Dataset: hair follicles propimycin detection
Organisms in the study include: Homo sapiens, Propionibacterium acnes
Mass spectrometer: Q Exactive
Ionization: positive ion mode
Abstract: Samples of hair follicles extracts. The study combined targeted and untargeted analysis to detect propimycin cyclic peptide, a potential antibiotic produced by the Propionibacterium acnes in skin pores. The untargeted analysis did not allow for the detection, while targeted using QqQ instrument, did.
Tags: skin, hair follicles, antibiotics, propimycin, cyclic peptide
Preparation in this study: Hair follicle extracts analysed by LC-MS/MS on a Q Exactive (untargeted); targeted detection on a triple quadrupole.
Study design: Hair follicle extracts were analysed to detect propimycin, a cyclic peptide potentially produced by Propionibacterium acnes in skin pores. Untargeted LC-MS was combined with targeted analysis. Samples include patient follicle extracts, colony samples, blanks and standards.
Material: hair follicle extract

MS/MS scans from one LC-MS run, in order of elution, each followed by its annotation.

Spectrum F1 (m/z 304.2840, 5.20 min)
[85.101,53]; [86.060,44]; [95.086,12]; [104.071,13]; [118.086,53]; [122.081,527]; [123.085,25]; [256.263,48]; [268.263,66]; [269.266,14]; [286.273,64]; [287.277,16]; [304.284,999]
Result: The ion is C17H38NO3+.
Peak formulas, by exact mass: 85.101 = C6H13+; 86.060 = C4H8NO+; 118.086 = C5H12NO2+; 122.081 = C4H12NO3+; 256.263 = C16H34NO+ (loss of CH4O2); 268.263 = C17H34NO+ (loss of 2 H2O); 286.273 = C17H36NO2+ (loss of H2O); 304.284 = C17H38NO3+ precursor

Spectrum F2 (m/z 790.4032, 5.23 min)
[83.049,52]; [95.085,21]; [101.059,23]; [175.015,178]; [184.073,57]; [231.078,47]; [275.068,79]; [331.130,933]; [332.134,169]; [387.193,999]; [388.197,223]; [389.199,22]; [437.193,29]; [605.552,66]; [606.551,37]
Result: No confident match or formula.

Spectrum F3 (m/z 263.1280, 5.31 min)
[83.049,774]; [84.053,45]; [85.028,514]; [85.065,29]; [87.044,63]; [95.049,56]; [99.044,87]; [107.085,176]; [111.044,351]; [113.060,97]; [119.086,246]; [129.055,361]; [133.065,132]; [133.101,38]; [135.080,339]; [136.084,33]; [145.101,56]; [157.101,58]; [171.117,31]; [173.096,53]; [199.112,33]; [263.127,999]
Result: The ion is C15H19O4+.
Peak formulas, by exact mass: 83.049 = C5H7O+; 85.028 = C4H5O2+; 87.044 = C4H7O2+; 95.049 = C6H7O+; 99.044 = C5H7O2+; 107.085 = C8H11+; 111.044 = C6H7O2+; 113.060 = C6H9O2+; 119.086 = C9H11+; 129.055 = C6H9O3+; 133.065 = C9H9O+; 133.101 = C10H13+; 135.080 = C9H11O+; 145.101 = C11H13+; 157.101 = C12H13+; 171.117 = C13H15+ (loss of C2H4O4); 173.096 = C12H13O+ (loss of C3H6O3); 199.112 = C14H15O+ (loss of CH2O2 + H2O); 263.127 = C15H19O4+ precursor

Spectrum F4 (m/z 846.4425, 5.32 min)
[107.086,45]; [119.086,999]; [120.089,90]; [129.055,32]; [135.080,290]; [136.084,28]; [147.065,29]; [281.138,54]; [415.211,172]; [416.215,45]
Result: Unassigned.

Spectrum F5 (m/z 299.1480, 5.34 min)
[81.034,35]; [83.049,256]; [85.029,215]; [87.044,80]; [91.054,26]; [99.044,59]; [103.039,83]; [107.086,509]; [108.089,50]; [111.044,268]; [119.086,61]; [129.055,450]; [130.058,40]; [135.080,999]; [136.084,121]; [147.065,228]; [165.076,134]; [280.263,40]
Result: Likely formula C15H22O6 ([M+H]+, ion C15H23O6+).
Chance of each structure for C15H22O6 [M+H]+: Cc1ccc(C2OCC(O)C(C(O)C(O)CO)O2)cc1C: 9%; Cc1ccc(C2OC(CO)C(O)C(C(O)CO)O2)cc1C: 8%; Cc1ccc(C2OCC(O)C(C(O)C(O)CO)O2)c(C)c1: 6%; none of these: 77%
Peak formulas, by exact mass: 83.049 = C5H7O+; 85.029 = C4H5O2+; 87.044 = C4H7O2+; 99.044 = C5H7O2+; 103.039 = C4H7O3+; 107.086 = C8H11+; 111.044 = C6H7O2+; 119.086 = C9H11+; 129.055 = C6H9O3+; 135.080 = C9H11O+; 147.065 = C6H11O4+; 165.076 = C6H13O5+

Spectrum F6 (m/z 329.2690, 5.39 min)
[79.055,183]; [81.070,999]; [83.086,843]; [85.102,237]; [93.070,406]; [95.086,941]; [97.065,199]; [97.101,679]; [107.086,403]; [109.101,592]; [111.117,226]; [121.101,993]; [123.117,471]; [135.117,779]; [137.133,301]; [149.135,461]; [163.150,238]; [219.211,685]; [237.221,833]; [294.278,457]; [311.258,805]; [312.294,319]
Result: Lipid MG 16:1 (C19H36O4, [M+H]+); chains and positions are not fixed.
Peak formulas, by exact mass: 79.055 = C6H7+; 81.070 = C6H9+; 83.086 = C6H11+; 85.102 = C6H13+; 93.070 = C7H9+; 95.086 = C7H11+; 97.065 = C6H9O+; 97.101 = C7H13+; 107.086 = C8H11+; 109.101 = C8H13+; 111.117 = C8H15+; 137.133 = C10H17+; 219.211 = C16H27+; 237.221 = C16H29O+ (loss of C3H8O3); 311.258 = C19H35O3+ (loss of H2O)

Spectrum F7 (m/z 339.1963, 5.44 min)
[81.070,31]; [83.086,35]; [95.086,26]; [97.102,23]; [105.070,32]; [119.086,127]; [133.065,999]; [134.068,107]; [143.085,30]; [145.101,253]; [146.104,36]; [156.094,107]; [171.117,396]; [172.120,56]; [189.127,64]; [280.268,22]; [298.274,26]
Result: The ion is C22H27O3+.
Peak formulas, by exact mass: 119.086 = C9H11+; 133.065 = C9H9O+; 145.101 = C11H13+; 156.094 = C12H12+•; 171.117 = C13H15+; 189.127 = C13H17O+

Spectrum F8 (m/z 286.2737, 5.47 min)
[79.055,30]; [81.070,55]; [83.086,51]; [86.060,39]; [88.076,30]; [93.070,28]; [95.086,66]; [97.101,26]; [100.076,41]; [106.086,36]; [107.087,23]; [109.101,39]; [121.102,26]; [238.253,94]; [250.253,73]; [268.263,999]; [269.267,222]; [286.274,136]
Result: The ion is C17H36NO2+.
Peak formulas, by exact mass: 81.070 = C6H9+; 83.086 = C6H11+; 95.086 = C7H11+; 100.076 = C5H10NO+; 238.253 = C16H32N+ (loss of CH4O2); 250.253 = C17H32N+ (loss of 2 H2O); 268.263 = C17H34NO+ (loss of H2O); 286.274 = C17H36NO2+ precursor

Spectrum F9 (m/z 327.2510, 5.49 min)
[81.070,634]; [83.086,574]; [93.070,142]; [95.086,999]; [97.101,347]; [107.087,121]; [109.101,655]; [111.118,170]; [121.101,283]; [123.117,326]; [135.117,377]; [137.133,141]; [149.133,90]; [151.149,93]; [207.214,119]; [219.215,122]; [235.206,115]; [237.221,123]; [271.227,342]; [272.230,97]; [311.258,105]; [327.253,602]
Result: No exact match. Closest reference: DG 20:1 ([M+H-H2O]+ 381.2999), shifted by -54.0470 (-C4H6). Ion formula C19H35O4+. The formula is firmer than the structure.
Peak formulas, by exact mass: 81.070 = C6H9+; 83.086 = C6H11+; 93.070 = C7H9+; 95.086 = C7H11+; 97.101 = C7H13+; 109.101 = C8H13+; 137.133 = C10H17+; 149.133 = C11H17+; 151.149 = C11H19+; 327.253 = C19H35O4+ precursor

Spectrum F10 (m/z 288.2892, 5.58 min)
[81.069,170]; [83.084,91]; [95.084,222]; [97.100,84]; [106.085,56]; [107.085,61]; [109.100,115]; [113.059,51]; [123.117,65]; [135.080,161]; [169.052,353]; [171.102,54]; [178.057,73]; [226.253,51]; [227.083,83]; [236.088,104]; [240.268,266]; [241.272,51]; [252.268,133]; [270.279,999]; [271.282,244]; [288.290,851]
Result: Likely formula C17H37NO2 ([M+H]+, ion C17H38NO2+).
Peak formulas, by exact mass: 107.085 = C8H11+; 226.253 = C15H32N+ (loss of C2H6O2); 240.268 = C16H34N+ (loss of CH4O2); 252.268 = C17H34N+ (loss of 2 H2O); 270.279 = C17H36NO+ (loss of H2O); 288.290 = C17H38NO2+ precursor

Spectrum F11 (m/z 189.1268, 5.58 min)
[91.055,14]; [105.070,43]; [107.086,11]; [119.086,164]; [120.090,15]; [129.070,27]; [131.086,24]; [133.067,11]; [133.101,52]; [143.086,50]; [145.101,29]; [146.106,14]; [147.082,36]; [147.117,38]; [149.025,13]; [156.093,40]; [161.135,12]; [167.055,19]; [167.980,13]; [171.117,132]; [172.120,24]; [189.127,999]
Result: The ion is C13H17O+.
Peak formulas, by exact mass: 91.055 = C7H7+ (loss of C6H10O); 105.070 = C8H9+ (loss of C5H8O); 107.086 = C8H11+ (loss of C5H6O); 119.086 = C9H11+ (loss of C4H6O); 129.070 = C10H9+ (loss of C3H8O); 131.086 = C10H11+ (loss of C3H6O); 133.101 = C10H13+ (loss of C3H4O); 143.086 = C11H11+ (loss of C2H6O); 145.101 = C11H13+ (loss of C2H4O); 147.117 = C11H15+ (loss of C2H2O); 156.093 = C12H12+•; 171.117 = C13H15+ (loss of H2O); 189.127 = C13H17O+ precursor

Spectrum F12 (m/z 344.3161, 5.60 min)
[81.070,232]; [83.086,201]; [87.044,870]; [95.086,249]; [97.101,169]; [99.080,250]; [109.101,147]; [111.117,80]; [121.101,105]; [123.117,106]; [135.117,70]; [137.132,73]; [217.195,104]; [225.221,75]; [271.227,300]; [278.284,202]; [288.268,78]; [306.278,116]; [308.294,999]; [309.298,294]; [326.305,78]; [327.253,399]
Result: Likely formula C20H41NO3 ([M+H]+, ion C20H42NO3+).
Peak formulas, by exact mass: 81.070 = C6H9+; 83.086 = C6H11+; 87.044 = C4H7O2+; 95.086 = C7H11+; 97.101 = C7H13+; 99.080 = C6H11O+; 109.101 = C8H13+; 111.117 = C8H15+; 137.132 = C10H17+; 225.221 = C15H29O+; 271.227 = C16H31O3+ (loss of C4H11N); 278.284 = C19H36N+ (loss of CH6O3); 308.294 = C20H38NO+ (loss of 2 H2O); 326.305 = C20H40NO2+ (loss of H2O)

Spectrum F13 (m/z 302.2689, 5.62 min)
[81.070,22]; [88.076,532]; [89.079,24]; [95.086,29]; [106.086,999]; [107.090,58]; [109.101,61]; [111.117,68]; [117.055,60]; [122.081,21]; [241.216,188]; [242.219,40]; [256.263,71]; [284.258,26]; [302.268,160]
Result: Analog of Lauryl diethanolamide (CCCCCCCCCCCC(=O)N(CCO)CCO); mass difference +14.0157, +CH2. That gives C17H35NO3 ([M+H]+). Reads as one more CH2 (methylated form or homolog). The link is tentative.
Peak formulas, by exact mass: 81.070 = C6H9+; 88.076 = C4H10NO+; 95.086 = C7H11+; 106.086 = C4H12NO2+; 109.101 = C8H13+; 241.216 = C15H29O2+ (loss of C2H7NO); 284.258 = C17H34NO2+ (loss of H2O); 302.268 = C17H36NO3+ precursor

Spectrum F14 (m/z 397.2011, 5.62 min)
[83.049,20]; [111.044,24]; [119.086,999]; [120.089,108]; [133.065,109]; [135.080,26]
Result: The ion is C24H29O5+.
Chance of each structure for C24H30O6 [M+H-H2O]+: Dimethyldibenzylidene sorbitol, Cc1ccc(C2OC3COC(c4ccc(C)c(C)c4)OC3C(C(O)CO)O2)cc1C: 21%; Cc1ccc(C)c(C2OC3COC(c4cc(C)ccc4C)OC3C(C(O)CO)O2)c1: 7%; none of these: 72%
Peak formulas, by exact mass: 119.086 = C9H11+; 133.065 = C9H9O+

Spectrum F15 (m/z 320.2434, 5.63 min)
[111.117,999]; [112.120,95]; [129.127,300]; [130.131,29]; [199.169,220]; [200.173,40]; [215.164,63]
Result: Likely formula C16H30O5 ([M+NH4]+, ion C16H34NO5+).
Peak formulas, by exact mass: 111.117 = C8H15+; 129.127 = C8H17O+; 199.169 = C12H23O2+; 215.164 = C12H23O3+

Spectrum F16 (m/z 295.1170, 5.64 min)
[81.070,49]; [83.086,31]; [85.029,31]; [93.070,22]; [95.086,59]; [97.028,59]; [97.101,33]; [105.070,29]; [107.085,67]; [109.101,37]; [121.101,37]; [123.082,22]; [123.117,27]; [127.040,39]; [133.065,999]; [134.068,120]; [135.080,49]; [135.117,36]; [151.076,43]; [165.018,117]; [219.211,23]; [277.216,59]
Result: The ion is C15H19O6+.
Peak formulas, by exact mass: 81.070 = C6H9+; 95.086 = C7H11+; 97.028 = C5H5O2+; 107.085 = C8H11+; 133.065 = C9H9O+; 135.080 = C9H11O+; 151.076 = C9H11O2+; 165.018 = C8H5O4+

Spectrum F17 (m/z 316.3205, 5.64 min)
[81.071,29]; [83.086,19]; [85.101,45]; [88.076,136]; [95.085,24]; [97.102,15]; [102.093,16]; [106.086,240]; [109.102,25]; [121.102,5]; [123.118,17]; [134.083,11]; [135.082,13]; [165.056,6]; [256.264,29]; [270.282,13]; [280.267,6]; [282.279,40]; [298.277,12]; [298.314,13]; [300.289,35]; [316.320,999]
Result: The ion is C19H42NO2+.
Peak formulas, by exact mass: 81.071 = C6H9+; 83.086 = C6H11+; 85.101 = C6H13+; 95.085 = C7H11+; 97.102 = C7H13+; 256.264 = C16H34NO+ (loss of C3H8O); 282.279 = C18H36NO+ (loss of CH6O); 300.289 = C18H38NO2+ (loss of CH4); 316.320 = C19H42NO2+ precursor

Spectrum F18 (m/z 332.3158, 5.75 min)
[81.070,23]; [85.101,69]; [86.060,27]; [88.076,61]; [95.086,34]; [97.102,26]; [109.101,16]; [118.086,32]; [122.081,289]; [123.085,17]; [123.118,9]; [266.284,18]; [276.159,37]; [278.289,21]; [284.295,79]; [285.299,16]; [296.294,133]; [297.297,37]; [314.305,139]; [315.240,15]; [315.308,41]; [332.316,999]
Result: Best ion formula, uncertain: C19H42NO3+.
Peak formulas, by exact mass: 81.070 = C6H9+; 85.101 = C6H13+; 86.060 = C4H8NO+; 88.076 = C4H10NO+; 95.086 = C7H11+; 109.101 = C8H13+; 118.086 = C5H12NO2+; 122.081 = C4H12NO3+; 266.284 = C18H36N+ (loss of CH6O3); 284.295 = C18H38NO+ (loss of CH4O2); 296.294 = C19H38NO+ (loss of 2 H2O); 314.305 = C19H40NO2+ (loss of H2O); 332.316 = C19H42NO3+ precursor

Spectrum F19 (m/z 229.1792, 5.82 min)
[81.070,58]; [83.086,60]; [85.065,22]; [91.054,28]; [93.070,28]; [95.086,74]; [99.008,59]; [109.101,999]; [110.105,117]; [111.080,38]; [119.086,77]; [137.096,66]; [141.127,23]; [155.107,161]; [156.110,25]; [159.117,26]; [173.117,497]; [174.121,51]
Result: Likely formula C13H24O3 ([M+H]+, ion C13H25O3+).
Chance of each structure for C13H24O3 [M+H]+: butyl 9-oxononanoate, CCCCOC(=O)CCCCCCCC=O: 15%; butyl 8-oxononanoate, CCCCOC(=O)CCCCCCC(C)=O: 5%; none of these: 80%
Peak formulas, by exact mass: 81.070 = C6H9+; 83.086 = C6H11+; 95.086 = C7H11+; 109.101 = C8H13+; 119.086 = C9H11+; 155.107 = C9H15O2+ (loss of C4H10O); 173.117 = C9H17O3+ (loss of C4H8)

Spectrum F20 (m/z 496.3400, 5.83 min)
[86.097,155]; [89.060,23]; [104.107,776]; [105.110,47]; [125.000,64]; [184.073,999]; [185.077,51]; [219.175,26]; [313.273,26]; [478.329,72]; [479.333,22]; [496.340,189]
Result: [M+H]+ of LPC 16:0, C24H50NO7P (rule-based lipid annotation).
Peak formulas, by exact mass: 86.097 = C5H12N+; 104.107 = C5H14NO+; 125.000 = C2H6O4P+; 184.073 = C5H15NO4P+; 478.329 = C24H49NO6P+ (loss of H2O); 496.340 = C24H51NO7P+ precursor
